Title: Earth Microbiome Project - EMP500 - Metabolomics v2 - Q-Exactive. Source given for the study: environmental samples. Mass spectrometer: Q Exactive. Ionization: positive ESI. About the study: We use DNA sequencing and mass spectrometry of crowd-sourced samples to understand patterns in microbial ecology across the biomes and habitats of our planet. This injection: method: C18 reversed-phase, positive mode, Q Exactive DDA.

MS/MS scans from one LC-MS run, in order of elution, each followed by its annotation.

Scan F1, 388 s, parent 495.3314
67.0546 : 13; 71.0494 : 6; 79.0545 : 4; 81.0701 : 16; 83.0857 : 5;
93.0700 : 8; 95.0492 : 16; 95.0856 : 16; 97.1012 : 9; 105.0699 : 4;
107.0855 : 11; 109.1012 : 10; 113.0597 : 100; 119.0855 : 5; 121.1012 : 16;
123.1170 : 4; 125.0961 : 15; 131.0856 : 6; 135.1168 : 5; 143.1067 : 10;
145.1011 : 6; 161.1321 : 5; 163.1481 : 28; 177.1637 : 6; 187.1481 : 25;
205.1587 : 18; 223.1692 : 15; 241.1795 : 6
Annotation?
Ion formula C28H47O7+; adduct and structure open.
Fragment ions: 241.1795 = C14H25O3+; 223.1692 = C14H23O2+; 205.1587 = C14H21O+; 187.1481 = C14H19+; 177.1637 = C13H21+; 163.1481 = C12H19+; 161.1321 = C12H17+; 143.1067 = C8H15O2+; 131.0856 = C10H11+; 125.0961 = C8H13O+; 123.1170 = C9H15+; 119.0855 = C9H11+; 113.0597 = C6H9O2+; 109.1012 = C8H13+; 107.0855 = C8H11+; 105.0699 = C8H9+; 97.1012 = C7H13+; 95.0856 = C7H11+; 95.0492 = C6H7O+; 93.0700 = C7H9+; 83.0857 = C6H11+; 81.0701 = C6H9+; 71.0494 = C4H7O+; 67.0546 = C5H7+

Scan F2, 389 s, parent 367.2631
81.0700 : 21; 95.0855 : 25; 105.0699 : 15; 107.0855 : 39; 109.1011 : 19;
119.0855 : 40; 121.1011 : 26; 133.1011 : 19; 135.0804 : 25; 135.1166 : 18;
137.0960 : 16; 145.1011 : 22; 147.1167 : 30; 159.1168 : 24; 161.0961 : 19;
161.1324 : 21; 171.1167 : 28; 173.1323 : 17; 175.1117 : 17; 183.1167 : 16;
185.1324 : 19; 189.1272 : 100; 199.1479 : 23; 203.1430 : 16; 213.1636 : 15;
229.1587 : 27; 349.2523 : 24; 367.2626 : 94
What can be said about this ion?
Ion formula C25H35O2+; adduct and structure open.
Fragment ions: 367.2626 = precursor; 349.2523 = C25H33O+; 229.1587 = C16H21O+; 213.1636 = C16H21+; 203.1430 = C14H19O+; 199.1479 = C15H19+; 189.1272 = C13H17O+; 185.1324 = C14H17+; 183.1167 = C14H15+; 175.1117 = C12H15O+; 173.1323 = C13H17+; 171.1167 = C13H15+; 161.1324 = C12H17+; 161.0961 = C11H13O+; 147.1167 = C11H15+; 137.0960 = C9H13O+; 135.0804 = C9H11O+; 119.0855 = C9H11+; 109.1011 = C8H13+; 107.0855 = C8H11+; 105.0699 = C8H9+; 95.0855 = C7H11+; 81.0700 = C6H9+

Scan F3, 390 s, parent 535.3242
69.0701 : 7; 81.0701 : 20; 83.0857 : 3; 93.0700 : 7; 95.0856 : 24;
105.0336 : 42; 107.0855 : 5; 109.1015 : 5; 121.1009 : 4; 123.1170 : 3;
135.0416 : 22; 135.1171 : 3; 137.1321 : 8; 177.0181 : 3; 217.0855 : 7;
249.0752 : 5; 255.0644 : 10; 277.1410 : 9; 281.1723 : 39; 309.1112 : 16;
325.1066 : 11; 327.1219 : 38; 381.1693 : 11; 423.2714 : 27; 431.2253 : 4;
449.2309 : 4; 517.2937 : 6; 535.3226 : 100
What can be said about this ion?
Ion formula C28H48NaO8+; adduct and structure open. Another ion of the same compound would help confirm this.
Fragment ions: 535.3226 = precursor; 423.2714 = C22H40NaO6+; 281.1723 = C14H26NaO4+; 277.1410 = C14H22NaO4+; 249.0752 = C13H13O5+; 217.0855 = C13H13O3+; 177.0181 = C9H5O4+; 137.1321 = C10H17+; 135.0416 = C6H8NaO2+; 123.1170 = C9H15+; 109.1015 = C8H13+; 107.0855 = C8H11+; 105.0336 = C7H5O+; 95.0856 = C7H11+; 93.0700 = C7H9+; 83.0857 = C6H11+; 81.0701 = C6H9+; 69.0701 = C5H9+

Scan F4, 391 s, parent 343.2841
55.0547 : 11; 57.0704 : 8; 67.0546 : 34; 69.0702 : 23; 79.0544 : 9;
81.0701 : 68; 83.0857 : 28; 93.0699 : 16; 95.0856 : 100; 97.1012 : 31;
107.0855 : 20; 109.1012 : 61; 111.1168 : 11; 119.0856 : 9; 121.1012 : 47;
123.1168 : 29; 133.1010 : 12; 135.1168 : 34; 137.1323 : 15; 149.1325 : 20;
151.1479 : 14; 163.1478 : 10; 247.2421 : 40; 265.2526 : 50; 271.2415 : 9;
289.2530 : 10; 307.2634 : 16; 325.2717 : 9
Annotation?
Likely formula C20H38O4 ([M+H]+, ion C20H39O4+).
Fragment ions: 307.2634 = C20H35O2+; 289.2530 = C20H33O+; 271.2415 = C20H31+; 265.2526 = C18H33O+; 247.2421 = C18H31+; 163.1478 = C12H19+; 151.1479 = C11H19+; 149.1325 = C11H17+; 137.1323 = C10H17+; 123.1168 = C9H15+; 119.0856 = C9H11+; 111.1168 = C8H15+; 109.1012 = C8H13+; 107.0855 = C8H11+; 97.1012 = C7H13+; 95.0856 = C7H11+; 93.0699 = C7H9+; 83.0857 = C6H11+; 81.0701 = C6H9+; 79.0544 = C6H7+; 69.0702 = C5H9+; 67.0546 = C5H7+; 57.0704 = C4H9+; 55.0547 = C4H7+

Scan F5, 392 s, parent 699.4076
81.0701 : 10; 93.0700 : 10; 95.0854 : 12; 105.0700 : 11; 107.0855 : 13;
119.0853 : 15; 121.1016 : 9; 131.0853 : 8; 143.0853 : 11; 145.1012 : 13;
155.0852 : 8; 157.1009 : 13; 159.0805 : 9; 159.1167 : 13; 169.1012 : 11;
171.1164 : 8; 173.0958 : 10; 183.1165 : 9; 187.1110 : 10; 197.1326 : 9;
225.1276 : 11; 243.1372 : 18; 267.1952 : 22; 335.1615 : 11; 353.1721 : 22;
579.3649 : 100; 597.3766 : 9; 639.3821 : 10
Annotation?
Likely formula C38H60O10 ([M+Na]+, ion C38H60NaO10+).
Fragment ions: 579.3649 = C34H52NaO6+; 353.1721 = C20H26NaO4+; 335.1615 = C20H24NaO3+; 267.1952 = C16H27O3+; 243.1372 = C16H19O2+; 225.1276 = C16H17O+; 197.1326 = C15H17+; 187.1110 = C13H15O+; 183.1165 = C14H15+; 173.0958 = C12H13O+; 171.1164 = C13H15+; 169.1012 = C13H13+; 159.0805 = C11H11O+; 157.1009 = C12H13+; 155.0852 = C12H11+; 143.0853 = C11H11+; 131.0853 = C10H11+; 119.0853 = C9H11+; 107.0855 = C8H11+; 105.0700 = C8H9+; 95.0854 = C7H11+; 93.0700 = C7H9+; 81.0701 = C6H9+

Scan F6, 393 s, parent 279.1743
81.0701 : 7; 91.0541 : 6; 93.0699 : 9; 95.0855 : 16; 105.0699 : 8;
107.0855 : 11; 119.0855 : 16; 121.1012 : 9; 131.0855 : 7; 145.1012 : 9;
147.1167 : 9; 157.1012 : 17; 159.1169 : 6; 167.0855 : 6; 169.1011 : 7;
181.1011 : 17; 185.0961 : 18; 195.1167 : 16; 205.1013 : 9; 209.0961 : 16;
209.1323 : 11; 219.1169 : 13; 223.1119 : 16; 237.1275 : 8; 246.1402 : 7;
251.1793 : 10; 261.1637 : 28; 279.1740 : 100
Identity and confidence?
Ion formula C20H23O+; adduct and structure open.
Fragment ions: 279.1740 = precursor; 261.1637 = C20H21+; 251.1793 = C19H23+; 246.1402 = C19H18+•; 237.1275 = C17H17O+; 223.1119 = C16H15O+; 219.1169 = C17H15+; 209.1323 = C16H17+; 209.0961 = C15H13O+; 205.1013 = C16H13+; 195.1167 = C15H15+; 185.0961 = C13H13O+; 181.1011 = C14H13+; 169.1011 = C13H13+; 167.0855 = C13H11+; 157.1012 = C12H13+; 147.1167 = C11H15+; 131.0855 = C10H11+; 119.0855 = C9H11+; 107.0855 = C8H11+; 105.0699 = C8H9+; 95.0855 = C7H11+; 93.0699 = C7H9+; 91.0541 = C7H7+; 81.0701 = C6H9+

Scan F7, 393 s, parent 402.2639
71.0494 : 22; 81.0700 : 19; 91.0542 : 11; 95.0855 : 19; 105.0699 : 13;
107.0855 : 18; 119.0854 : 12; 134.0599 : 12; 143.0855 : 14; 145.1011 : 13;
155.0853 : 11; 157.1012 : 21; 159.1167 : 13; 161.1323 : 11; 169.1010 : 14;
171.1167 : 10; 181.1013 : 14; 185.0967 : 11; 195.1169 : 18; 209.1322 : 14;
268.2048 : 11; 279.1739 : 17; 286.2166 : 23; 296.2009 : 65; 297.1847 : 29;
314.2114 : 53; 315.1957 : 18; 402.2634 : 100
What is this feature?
Precursor ion composition C24H36NO4+; no structure assigned.
Fragment ions: 402.2634 = precursor; 315.1957 = C20H27O3+; 314.2114 = C20H28NO2+; 297.1847 = C20H25O2+; 296.2009 = C20H26NO+; 286.2166 = C19H28NO+; 209.1322 = C16H17+; 195.1169 = C15H15+; 185.0967 = C13H13O+; 181.1013 = C14H13+; 171.1167 = C13H15+; 169.1010 = C13H13+; 161.1323 = C12H17+; 157.1012 = C12H13+; 155.0853 = C12H11+; 143.0855 = C11H11+; 134.0599 = C8H8NO+; 119.0854 = C9H11+; 107.0855 = C8H11+; 105.0699 = C8H9+; 95.0855 = C7H11+; 91.0542 = C7H7+; 81.0700 = C6H9+; 71.0494 = C4H7O+

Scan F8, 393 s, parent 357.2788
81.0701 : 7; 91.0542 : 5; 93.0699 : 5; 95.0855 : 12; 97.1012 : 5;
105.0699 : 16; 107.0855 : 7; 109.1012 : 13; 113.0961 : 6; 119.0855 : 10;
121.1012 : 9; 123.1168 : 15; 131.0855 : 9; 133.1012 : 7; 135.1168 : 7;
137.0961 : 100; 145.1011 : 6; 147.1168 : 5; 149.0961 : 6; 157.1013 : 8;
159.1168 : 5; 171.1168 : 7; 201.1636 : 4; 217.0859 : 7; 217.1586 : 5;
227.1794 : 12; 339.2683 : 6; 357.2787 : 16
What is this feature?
Ion formula C24H37O2+; adduct and structure open.
Chance of each structure for C24H36O2 [M+H]+: 0.37 CC(=O)C1CCC2(C)C3CC=C4C(C)(C)C(=O)CCC4(C)C3CCC12C; 0.07 CC(=O)C1CCC2(C)C3CCC4C(C)(C)C(=O)CCC45CC35CCC12C; 0.56 something else
Fragment ions: 357.2787 = precursor; 339.2683 = C24H35O+; 227.1794 = C17H23+; 217.1586 = C15H21O+; 201.1636 = C15H21+; 171.1168 = C13H15+; 157.1013 = C12H13+; 149.0961 = C10H13O+; 147.1168 = C11H15+; 137.0961 = C9H13O+; 131.0855 = C10H11+; 123.1168 = C9H15+; 119.0855 = C9H11+; 113.0961 = C7H13O+; 109.1012 = C8H13+; 107.0855 = C8H11+; 105.0699 = C8H9+; 97.1012 = C7H13+; 95.0855 = C7H11+; 93.0699 = C7H9+; 91.0542 = C7H7+; 81.0701 = C6H9+

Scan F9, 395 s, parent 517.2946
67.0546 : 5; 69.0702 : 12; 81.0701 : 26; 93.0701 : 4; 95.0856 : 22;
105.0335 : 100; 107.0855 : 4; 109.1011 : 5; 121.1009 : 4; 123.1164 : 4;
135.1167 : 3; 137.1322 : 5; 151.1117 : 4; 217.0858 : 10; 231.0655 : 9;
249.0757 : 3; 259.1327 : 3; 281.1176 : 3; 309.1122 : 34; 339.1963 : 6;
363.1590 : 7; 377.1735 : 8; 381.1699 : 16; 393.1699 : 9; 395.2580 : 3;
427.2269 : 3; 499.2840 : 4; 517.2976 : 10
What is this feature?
Ion formula C33H41O5+; adduct and structure open.
Fragment ions: 517.2976 = precursor; 393.1699 = C24H25O5+; 381.1699 = C23H25O5+; 377.1735 = C24H25O4+; 363.1590 = C23H23O4+; 339.1963 = C22H27O3+; 309.1122 = C19H17O4+; 231.0655 = C13H11O4+; 217.0858 = C13H13O3+; 151.1117 = C10H15O+; 137.1322 = C10H17+; 109.1011 = C8H13+; 107.0855 = C8H11+; 105.0335 = C7H5O+; 95.0856 = C7H11+; 81.0701 = C6H9+; 69.0702 = C5H9+; 67.0546 = C5H7+

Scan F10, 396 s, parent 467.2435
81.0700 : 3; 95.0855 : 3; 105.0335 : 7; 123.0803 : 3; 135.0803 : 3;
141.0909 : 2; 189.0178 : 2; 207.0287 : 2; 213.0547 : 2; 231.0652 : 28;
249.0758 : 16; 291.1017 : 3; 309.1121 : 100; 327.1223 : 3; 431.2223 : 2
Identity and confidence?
Likely formula C28H34O6 ([M+H]+, ion C28H35O6+).
Fragment ions: 309.1121 = C19H17O4+; 249.0758 = C13H13O5+; 231.0652 = C13H11O4+; 105.0335 = C7H5O+

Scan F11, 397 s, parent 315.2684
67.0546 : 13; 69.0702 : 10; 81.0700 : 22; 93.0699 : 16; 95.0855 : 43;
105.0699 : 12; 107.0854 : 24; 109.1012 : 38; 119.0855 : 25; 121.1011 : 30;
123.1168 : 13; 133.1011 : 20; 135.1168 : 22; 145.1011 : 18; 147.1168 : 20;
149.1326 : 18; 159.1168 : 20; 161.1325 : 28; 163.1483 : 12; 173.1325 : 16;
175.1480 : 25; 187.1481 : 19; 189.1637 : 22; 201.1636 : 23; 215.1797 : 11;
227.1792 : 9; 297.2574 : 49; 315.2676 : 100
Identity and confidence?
Level 3: related to the [M+H-H2O]+ ion of 24-oxocholesterol (LMST01010133), CC(C)C(=O)CCC(C)C1CCC2C3CC=C4CC(O)CCC4(C)C3CCC12C, with -C5H8 (-68.0626 Da). That gives C22H35O+. Treat the relationship as a lead only.
Fragment ions: 315.2676 = precursor; 297.2574 = C22H33+; 215.1797 = C16H23+; 201.1636 = C15H21+; 189.1637 = C14H21+; 187.1481 = C14H19+; 175.1480 = C13H19+; 173.1325 = C13H17+; 163.1483 = C12H19+; 161.1325 = C12H17+; 149.1326 = C11H17+; 147.1168 = C11H15+; 123.1168 = C9H15+; 119.0855 = C9H11+; 109.1012 = C8H13+; 107.0854 = C8H11+; 105.0699 = C8H9+; 95.0855 = C7H11+; 93.0699 = C7H9+; 81.0700 = C6H9+; 69.0702 = C5H9+; 67.0546 = C5H7+

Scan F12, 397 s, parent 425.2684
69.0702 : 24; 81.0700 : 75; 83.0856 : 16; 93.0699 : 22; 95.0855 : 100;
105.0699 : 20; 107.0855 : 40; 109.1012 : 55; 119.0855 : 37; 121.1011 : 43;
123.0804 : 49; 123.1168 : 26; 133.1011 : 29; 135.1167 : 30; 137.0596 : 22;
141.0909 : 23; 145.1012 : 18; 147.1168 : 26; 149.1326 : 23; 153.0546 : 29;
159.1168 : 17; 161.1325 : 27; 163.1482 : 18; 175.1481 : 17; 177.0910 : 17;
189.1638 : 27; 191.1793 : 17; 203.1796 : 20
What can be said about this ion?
Best ion formula, uncertain: C27H37O4+.
Fragment ions: 203.1796 = C15H23+; 191.1793 = C14H23+; 189.1638 = C14H21+; 177.0910 = C11H13O2+; 175.1481 = C13H19+; 163.1482 = C12H19+; 161.1325 = C12H17+; 153.0546 = C8H9O3+; 149.1326 = C11H17+; 147.1168 = C11H15+; 141.0909 = C8H13O2+; 137.0596 = C8H9O2+; 123.1168 = C9H15+; 123.0804 = C8H11O+; 119.0855 = C9H11+; 109.1012 = C8H13+; 107.0855 = C8H11+; 105.0699 = C8H9+; 95.0855 = C7H11+; 93.0699 = C7H9+; 83.0856 = C6H11+; 81.0700 = C6H9+; 69.0702 = C5H9+

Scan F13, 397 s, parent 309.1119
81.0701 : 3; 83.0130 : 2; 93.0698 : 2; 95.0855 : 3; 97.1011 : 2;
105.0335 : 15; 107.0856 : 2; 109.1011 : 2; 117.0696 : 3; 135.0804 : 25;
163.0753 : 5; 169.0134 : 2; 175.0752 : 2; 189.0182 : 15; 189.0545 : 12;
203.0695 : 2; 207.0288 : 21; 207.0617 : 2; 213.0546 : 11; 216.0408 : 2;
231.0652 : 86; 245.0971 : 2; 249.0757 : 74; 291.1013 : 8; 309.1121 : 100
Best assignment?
Likely formula C19H16O4 ([M+H]+, ion C19H17O4+).
Fragment ions: 309.1121 = precursor; 291.1013 = C19H15O3+; 231.0652 = C13H11O4+; 213.0546 = C13H9O3+; 189.0545 = C11H9O3+; 163.0753 = C10H11O2+; 135.0804 = C9H11O+; 105.0335 = C7H5O+

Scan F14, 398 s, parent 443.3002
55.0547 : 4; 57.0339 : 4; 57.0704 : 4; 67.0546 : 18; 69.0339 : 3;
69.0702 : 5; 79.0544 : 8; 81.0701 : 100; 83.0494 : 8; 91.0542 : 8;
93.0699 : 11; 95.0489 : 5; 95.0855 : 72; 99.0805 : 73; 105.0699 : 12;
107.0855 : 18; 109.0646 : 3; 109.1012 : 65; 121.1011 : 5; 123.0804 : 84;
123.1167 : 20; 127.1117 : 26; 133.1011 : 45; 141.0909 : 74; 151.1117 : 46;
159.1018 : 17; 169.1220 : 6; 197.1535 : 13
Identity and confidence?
Ion formula C24H43O7+; adduct and structure open.
Fragment ions: 197.1535 = C12H21O2+; 169.1220 = C10H17O2+; 159.1018 = C8H15O3+; 151.1117 = C10H15O+; 141.0909 = C8H13O2+; 127.1117 = C8H15O+; 123.1167 = C9H15+; 123.0804 = C8H11O+; 109.1012 = C8H13+; 107.0855 = C8H11+; 105.0699 = C8H9+; 99.0805 = C6H11O+; 95.0855 = C7H11+; 95.0489 = C6H7O+; 93.0699 = C7H9+; 91.0542 = C7H7+; 83.0494 = C5H7O+; 81.0701 = C6H9+; 79.0544 = C6H7+; 69.0702 = C5H9+; 67.0546 = C5H7+; 57.0339 = C3H5O+

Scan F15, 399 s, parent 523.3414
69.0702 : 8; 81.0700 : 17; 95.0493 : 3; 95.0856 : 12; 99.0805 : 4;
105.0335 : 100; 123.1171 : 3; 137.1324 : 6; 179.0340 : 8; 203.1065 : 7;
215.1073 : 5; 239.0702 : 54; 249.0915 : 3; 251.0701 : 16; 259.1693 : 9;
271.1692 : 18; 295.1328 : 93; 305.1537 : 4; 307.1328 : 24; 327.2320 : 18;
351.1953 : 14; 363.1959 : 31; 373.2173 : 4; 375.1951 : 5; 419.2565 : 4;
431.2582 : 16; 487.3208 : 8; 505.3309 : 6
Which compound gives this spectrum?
Level 4: C33H47O5+.
Fragment ions: 505.3309 = C33H45O4+; 487.3208 = C33H43O3+; 363.1959 = C24H27O3+; 351.1953 = C23H27O3+; 327.2320 = C22H31O2+; 307.1328 = C20H19O3+; 305.1537 = C21H21O2+; 295.1328 = C19H19O3+; 271.1692 = C18H23O2+; 259.1693 = C17H23O2+; 251.0701 = C16H11O3+; 239.0702 = C15H11O3+; 215.1073 = C14H15O2+; 203.1065 = C13H15O2+; 179.0340 = C9H7O4+; 137.1324 = C10H17+; 105.0335 = C7H5O+; 99.0805 = C6H11O+; 95.0856 = C7H11+; 81.0700 = C6H9+; 69.0702 = C5H9+

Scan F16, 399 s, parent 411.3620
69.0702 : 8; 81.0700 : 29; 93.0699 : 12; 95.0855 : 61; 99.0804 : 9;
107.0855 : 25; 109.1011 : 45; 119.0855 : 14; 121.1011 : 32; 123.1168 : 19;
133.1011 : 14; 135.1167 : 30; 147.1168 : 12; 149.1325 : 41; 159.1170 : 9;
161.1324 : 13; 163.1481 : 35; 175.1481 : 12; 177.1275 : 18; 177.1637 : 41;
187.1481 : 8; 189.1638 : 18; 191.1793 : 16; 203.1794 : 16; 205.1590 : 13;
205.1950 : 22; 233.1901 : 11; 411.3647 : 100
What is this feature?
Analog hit: Beta-Boswellic acid | CC1CCC2(C)CCC3(C)C(=CCC4C5(C)CCC(O)C(C)(C(=O)O)C5CCC43C)C2C1C | [M+H-H2O]+ | delta -27.9949 | -CO. Ion formula C29H47O+. The link is tentative.
Fragment ions: 411.3647 = precursor; 233.1901 = C16H25O+; 205.1950 = C15H25+; 205.1590 = C14H21O+; 203.1794 = C15H23+; 191.1793 = C14H23+; 189.1638 = C14H21+; 187.1481 = C14H19+; 177.1637 = C13H21+; 175.1481 = C13H19+; 163.1481 = C12H19+; 161.1324 = C12H17+; 149.1325 = C11H17+; 147.1168 = C11H15+; 123.1168 = C9H15+; 119.0855 = C9H11+; 109.1011 = C8H13+; 107.0855 = C8H11+; 95.0855 = C7H11+; 93.0699 = C7H9+; 81.0700 = C6H9+; 69.0702 = C5H9+

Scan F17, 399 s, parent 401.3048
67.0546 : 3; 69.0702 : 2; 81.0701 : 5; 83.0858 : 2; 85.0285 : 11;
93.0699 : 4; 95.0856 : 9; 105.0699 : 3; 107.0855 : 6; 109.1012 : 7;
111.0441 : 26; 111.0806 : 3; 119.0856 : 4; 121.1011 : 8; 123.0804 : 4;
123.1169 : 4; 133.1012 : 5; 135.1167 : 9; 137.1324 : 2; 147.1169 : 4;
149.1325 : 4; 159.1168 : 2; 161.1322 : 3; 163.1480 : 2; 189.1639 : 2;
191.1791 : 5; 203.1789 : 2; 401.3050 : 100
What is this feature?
Level 3: related to the [M+H-H2O]+ ion of Obeticholic acid, CCC1C(O)C2C3CCC(C(C)CCC(=O)O)C3(C)CCC2C2(C)CCC(O)CC12, with -H2 (-2.0157 Da). That gives C26H41O3+. The scaffold is a hypothesis.
Fragment ions: 401.3050 = precursor; 203.1789 = C15H23+; 191.1791 = C14H23+; 189.1639 = C14H21+; 163.1480 = C12H19+; 161.1322 = C12H17+; 149.1325 = C11H17+; 147.1169 = C11H15+; 137.1324 = C10H17+; 123.1169 = C9H15+; 119.0856 = C9H11+; 109.1012 = C8H13+; 107.0855 = C8H11+; 105.0699 = C8H9+; 95.0856 = C7H11+; 93.0699 = C7H9+; 83.0858 = C6H11+; 81.0701 = C6H9+; 69.0702 = C5H9+; 67.0546 = C5H7+

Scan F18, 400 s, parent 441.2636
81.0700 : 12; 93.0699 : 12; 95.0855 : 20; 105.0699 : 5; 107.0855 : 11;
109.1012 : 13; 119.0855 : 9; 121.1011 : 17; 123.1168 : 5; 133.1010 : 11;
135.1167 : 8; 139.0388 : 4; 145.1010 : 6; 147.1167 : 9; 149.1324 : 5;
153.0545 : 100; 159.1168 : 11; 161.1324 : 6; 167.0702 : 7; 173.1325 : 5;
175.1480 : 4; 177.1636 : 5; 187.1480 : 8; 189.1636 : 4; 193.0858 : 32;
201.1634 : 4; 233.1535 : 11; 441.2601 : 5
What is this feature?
Ion formula C27H37O5+; adduct and structure open.
Fragment ions: 441.2601 = precursor; 233.1535 = C15H21O2+; 201.1634 = C15H21+; 193.0858 = C11H13O3+; 189.1636 = C14H21+; 187.1480 = C14H19+; 177.1636 = C13H21+; 175.1480 = C13H19+; 173.1325 = C13H17+; 167.0702 = C9H11O3+; 161.1324 = C12H17+; 153.0545 = C8H9O3+; 149.1324 = C11H17+; 147.1167 = C11H15+; 139.0388 = C7H7O3+; 123.1168 = C9H15+; 119.0855 = C9H11+; 109.1012 = C8H13+; 107.0855 = C8H11+; 105.0699 = C8H9+; 95.0855 = C7H11+; 93.0699 = C7H9+; 81.0700 = C6H9+

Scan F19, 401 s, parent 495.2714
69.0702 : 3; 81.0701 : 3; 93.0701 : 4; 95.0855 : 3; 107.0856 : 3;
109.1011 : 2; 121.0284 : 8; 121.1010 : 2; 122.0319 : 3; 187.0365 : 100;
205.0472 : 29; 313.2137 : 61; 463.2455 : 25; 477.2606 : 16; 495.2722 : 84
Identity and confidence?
Likely formula C28H40O6 ([M+Na]+, ion C28H40NaO6+).
Fragment ions: 495.2722 = precursor; 477.2606 = C28H38NaO5+; 463.2455 = C27H36NaO5+; 313.2137 = C19H30NaO2+; 205.0472 = C9H10NaO4+; 187.0365 = C9H8NaO3+; 121.0284 = C7H5O2+

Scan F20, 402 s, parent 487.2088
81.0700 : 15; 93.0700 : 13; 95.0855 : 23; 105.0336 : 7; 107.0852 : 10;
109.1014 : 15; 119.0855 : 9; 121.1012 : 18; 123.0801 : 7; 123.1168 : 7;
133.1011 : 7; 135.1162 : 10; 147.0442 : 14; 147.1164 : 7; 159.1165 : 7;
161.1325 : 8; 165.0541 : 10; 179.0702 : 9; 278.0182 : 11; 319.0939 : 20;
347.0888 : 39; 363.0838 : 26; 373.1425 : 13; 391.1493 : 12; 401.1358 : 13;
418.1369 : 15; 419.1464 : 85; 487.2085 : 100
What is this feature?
Likely formula C28H32O6 ([M+Na]+, ion C28H32NaO6+).
Fragment ions: 487.2085 = precursor; 419.1464 = C23H24NaO6+; 401.1358 = C23H22NaO5+; 373.1425 = C24H21O4+; 363.0838 = C19H16NaO6+; 347.0888 = C19H16NaO5+; 319.0939 = C18H16NaO4+; 179.0702 = C10H11O3+; 165.0541 = C9H9O3+; 161.1325 = C12H17+; 147.1164 = C11H15+; 147.0442 = C9H7O2+; 123.1168 = C9H15+; 123.0801 = C8H11O+; 119.0855 = C9H11+; 109.1014 = C8H13+; 107.0852 = C8H11+; 105.0336 = C7H5O+; 95.0855 = C7H11+; 93.0700 = C7H9+; 81.0700 = C6H9+

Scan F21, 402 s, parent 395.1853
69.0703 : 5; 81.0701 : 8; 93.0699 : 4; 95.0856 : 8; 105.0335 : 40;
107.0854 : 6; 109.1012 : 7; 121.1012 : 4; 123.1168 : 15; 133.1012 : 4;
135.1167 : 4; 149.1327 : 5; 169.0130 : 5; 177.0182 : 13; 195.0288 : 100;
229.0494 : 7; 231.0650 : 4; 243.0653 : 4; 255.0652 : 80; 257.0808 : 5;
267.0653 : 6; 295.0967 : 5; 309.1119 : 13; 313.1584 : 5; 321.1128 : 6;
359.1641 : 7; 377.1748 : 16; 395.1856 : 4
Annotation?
Ion formula C24H27O5+; adduct and structure open.
Fragment ions: 395.1856 = precursor; 377.1748 = C24H25O4+; 359.1641 = C24H23O3+; 321.1128 = C20H17O4+; 313.1584 = C23H21O+; 309.1119 = C19H17O4+; 295.0967 = C18H15O4+; 267.0653 = C16H11O4+; 257.0808 = C15H13O4+; 255.0652 = C15H11O4+; 243.0653 = C14H11O4+; 229.0494 = C13H9O4+; 195.0288 = C9H7O5+; 177.0182 = C9H5O4+; 169.0130 = C7H5O5+; 149.1327 = C11H17+; 123.1168 = C9H15+; 109.1012 = C8H13+; 107.0854 = C8H11+; 105.0335 = C7H5O+; 95.0856 = C7H11+; 81.0701 = C6H9+; 69.0703 = C5H9+

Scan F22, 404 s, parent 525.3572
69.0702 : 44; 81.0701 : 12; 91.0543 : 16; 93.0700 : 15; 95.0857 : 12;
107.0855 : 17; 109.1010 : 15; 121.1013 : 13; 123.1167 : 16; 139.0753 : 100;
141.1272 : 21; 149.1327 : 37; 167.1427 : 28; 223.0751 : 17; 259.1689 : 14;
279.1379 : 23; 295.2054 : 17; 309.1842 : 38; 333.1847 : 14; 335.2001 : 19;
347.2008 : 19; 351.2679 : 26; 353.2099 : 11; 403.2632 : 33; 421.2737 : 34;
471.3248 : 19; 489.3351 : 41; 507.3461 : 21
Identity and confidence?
Ion formula C33H49O5+; adduct and structure open.
Fragment ions: 507.3461 = C33H47O4+; 489.3351 = C33H45O3+; 471.3248 = C33H43O2+; 421.2737 = C28H37O3+; 351.2679 = C25H35O+; 335.2001 = C23H27O2+; 309.1842 = C21H25O2+; 295.2054 = C21H27O+; 279.1379 = C19H19O2+; 259.1689 = C17H23O2+; 223.0751 = C15H11O2+; 167.1427 = C11H19O+; 149.1327 = C11H17+; 141.1272 = C9H17O+; 139.0753 = C8H11O2+; 123.1167 = C9H15+; 109.1010 = C8H13+; 107.0855 = C8H11+; 95.0857 = C7H11+; 93.0700 = C7H9+; 91.0543 = C7H7+; 81.0701 = C6H9+; 69.0702 = C5H9+
